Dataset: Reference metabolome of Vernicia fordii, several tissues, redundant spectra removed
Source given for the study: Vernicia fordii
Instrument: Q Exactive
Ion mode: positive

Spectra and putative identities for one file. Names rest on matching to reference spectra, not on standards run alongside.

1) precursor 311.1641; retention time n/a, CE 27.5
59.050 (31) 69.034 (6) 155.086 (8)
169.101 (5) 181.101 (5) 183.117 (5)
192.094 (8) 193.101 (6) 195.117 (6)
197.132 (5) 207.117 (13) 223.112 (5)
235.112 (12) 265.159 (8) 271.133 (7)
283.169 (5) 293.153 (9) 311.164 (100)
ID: The ion is C20H23O3+. (p = 1.00).
Peaks:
  59.050 C3H7O+
  69.034 C4H5O+
  155.086 C12H11+ (loss of C8H12O3)
  169.101 C13H13+ (loss of C7H10O3)
  181.101 C14H13+ (loss of C6H10O3)
  183.117 C14H15+ (loss of C6H8O3)
  192.094 C15H12+•
  193.101 C15H13+ (loss of C5H10O3)
  195.117 C15H15+ (loss of C5H8O3)
  197.132 C15H17+ (loss of C5H6O3)
  207.117 C16H15+ (loss of C4H8O3)
  223.112 C16H15O+ (loss of C4H8O2)
  235.112 C17H15O+ (loss of C3H8O2)
  265.159 C19H21O+ (loss of CH2O2)
  271.133 C17H19O3+ (loss of C3H4)
  283.169 C19H23O2+ (loss of CO)
  293.153 C20H21O2+ (loss of H2O)
  311.164 C20H23O3+ (precursor)

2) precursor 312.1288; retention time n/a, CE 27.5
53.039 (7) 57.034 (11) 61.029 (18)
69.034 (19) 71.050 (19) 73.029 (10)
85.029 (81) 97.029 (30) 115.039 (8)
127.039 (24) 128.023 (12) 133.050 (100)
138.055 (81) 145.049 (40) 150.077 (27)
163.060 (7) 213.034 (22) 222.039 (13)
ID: The ion is C11H22NO9+. (p = 1.00).
Peaks:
  53.039 C4H5+
  57.034 C3H5O+
  61.029 C2H5O2+
  69.034 C4H5O+
  71.050 C4H7O+
  73.029 C3H5O2+
  85.029 C4H5O2+
  97.029 C5H5O2+
  115.039 C5H7O3+ (loss of C6H15NO6)
  127.039 C6H7O3+ (loss of C5H15NO6)
  133.050 C5H9O4+ (loss of C6H13NO5)
  145.049 C6H9O4+ (loss of C5H13NO5)
  150.077 C5H12NO4+ (loss of C6H10O5)
  163.060 C6H11O5+ (loss of C5H11NO4)

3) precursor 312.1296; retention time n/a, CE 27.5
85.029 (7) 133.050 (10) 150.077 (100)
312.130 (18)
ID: Ion C12H18N5O5+, likely [M+H]+ of C12H17N5O5; structure open. (p = 0.97).
Peaks:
  85.029 C4H5O2+
  150.077 C6H8N5+ (loss of C6H10O5)
  312.130 C12H18N5O5+ (precursor)

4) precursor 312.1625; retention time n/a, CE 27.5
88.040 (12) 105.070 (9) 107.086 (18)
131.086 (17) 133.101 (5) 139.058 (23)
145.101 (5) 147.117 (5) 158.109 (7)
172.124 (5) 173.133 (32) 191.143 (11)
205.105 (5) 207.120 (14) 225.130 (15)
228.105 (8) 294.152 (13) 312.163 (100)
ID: Ion formula probably C16H26NO3S+. (p = 0.78).
Peaks:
  88.040 C3H6NO2+
  105.070 C8H9+
  107.086 C8H11+
  131.086 C10H11+ (loss of C6H15NO3S)
  133.101 C10H13+ (loss of C6H13NO3S)
  139.058 C8H11S+ (loss of C8H15NO3)
  145.101 C11H13+ (loss of C5H13NO3S)
  147.117 C11H15+ (loss of C5H11NO3S)
  158.109 C12H14+•
  172.124 C13H16+•
  173.133 C13H17+ (loss of C3H9NO3S)
  191.143 C13H19O+ (loss of C3H7NO2S)
  205.105 C13H17S+ (loss of C3H9NO3)
  207.120 C13H19S+ (loss of C3H7NO3)
  225.130 C13H21OS+ (loss of C3H5NO2)
  228.105 C11H18NO2S+ (loss of C5H8O)
  294.152 C16H24NO2S+ (loss of H2O)
  312.163 C16H26NO3S+ (precursor)

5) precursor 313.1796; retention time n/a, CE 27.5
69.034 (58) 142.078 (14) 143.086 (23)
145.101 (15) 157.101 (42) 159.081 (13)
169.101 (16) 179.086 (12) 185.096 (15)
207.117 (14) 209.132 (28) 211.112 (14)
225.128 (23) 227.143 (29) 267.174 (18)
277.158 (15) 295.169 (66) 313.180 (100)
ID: The ion is C20H25O3+. (p = 0.99).
Peaks:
  69.034 C4H5O+
  142.078 C11H10+•
  143.086 C11H11+ (loss of C9H14O3)
  145.101 C11H13+ (loss of C9H12O3)
  157.101 C12H13+ (loss of C8H12O3)
  159.081 C11H11O+ (loss of C9H14O2)
  169.101 C13H13+ (loss of C7H12O3)
  179.086 C14H11+ (loss of C6H14O3)
  185.096 C13H13O+ (loss of C7H12O2)
  207.117 C16H15+ (loss of C4H10O3)
  209.132 C16H17+ (loss of C4H8O3)
  211.112 C15H15O+ (loss of C5H10O2)
  225.128 C16H17O+ (loss of C4H8O2)
  227.143 C16H19O+ (loss of C4H6O2)
  267.174 C19H23O+ (loss of CH2O2)
  277.158 C20H21O+ (loss of 2 H2O)
  295.169 C20H23O2+ (loss of H2O)
  313.180 C20H25O3+ (precursor)

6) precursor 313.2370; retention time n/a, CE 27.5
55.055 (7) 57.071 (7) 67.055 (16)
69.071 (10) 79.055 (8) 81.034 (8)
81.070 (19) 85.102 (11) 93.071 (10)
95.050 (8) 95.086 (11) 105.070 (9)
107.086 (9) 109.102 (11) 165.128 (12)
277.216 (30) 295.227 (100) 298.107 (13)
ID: The ion is C18H33O4+. (p = 1.00).
Peaks:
  55.055 C4H7+
  57.071 C4H9+
  67.055 C5H7+
  69.071 C5H9+
  79.055 C6H7+
  81.034 C5H5O+
  81.070 C6H9+
  85.102 C6H13+
  93.071 C7H9+
  95.050 C6H7O+
  95.086 C7H11+
  105.070 C8H9+
  107.086 C8H11+
  109.102 C8H13+
  165.128 C11H17O+ (loss of C7H16O3)
  277.216 C18H29O2+ (loss of 2 H2O)
  295.227 C18H31O3+ (loss of H2O)

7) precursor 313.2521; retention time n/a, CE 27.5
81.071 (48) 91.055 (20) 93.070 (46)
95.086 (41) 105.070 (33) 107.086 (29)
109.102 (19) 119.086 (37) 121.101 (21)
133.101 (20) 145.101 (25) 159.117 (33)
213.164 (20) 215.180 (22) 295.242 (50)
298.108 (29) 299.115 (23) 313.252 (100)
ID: The ion is C22H33O+. Likely class: Steroids and steroid derivatives. (p = 1.00).
Peaks:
  81.071 C6H9+
  91.055 C7H7+
  93.070 C7H9+
  95.086 C7H11+
  105.070 C8H9+
  107.086 C8H11+
  109.102 C8H13+
  119.086 C9H11+ (loss of C13H22O)
  121.101 C9H13+ (loss of C13H20O)
  133.101 C10H13+ (loss of C12H20O)
  145.101 C11H13+ (loss of C11H20O)
  159.117 C12H15+ (loss of C10H18O)
  213.164 C16H21+ (loss of C6H12O)
  215.180 C16H23+ (loss of C6H10O)
  295.242 C22H31+ (loss of H2O)
  313.252 C22H33O+ (precursor)

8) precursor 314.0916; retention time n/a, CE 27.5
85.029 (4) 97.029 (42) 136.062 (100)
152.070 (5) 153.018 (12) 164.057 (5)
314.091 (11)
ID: Level 3: C11H15N5O4S | [M+H]+ | 5'-Deoxy-5'-(methylsulfinyl)adenosine or isomer | CS(=O)CC1OC(n2cnc3c(N)ncnc32)C(O)C1O. Class: 5'-deoxyribonucleosides.
Peaks:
  97.029 C5H5O2+
  136.062 C5H6N5+ (loss of C6H10O4S)
  152.070 C8H10NO2+ (loss of C3H6N4O2S)
  164.057 C6H6N5O+ (loss of C5H10O3S)
  314.091 C11H16N5O4S+ (precursor)
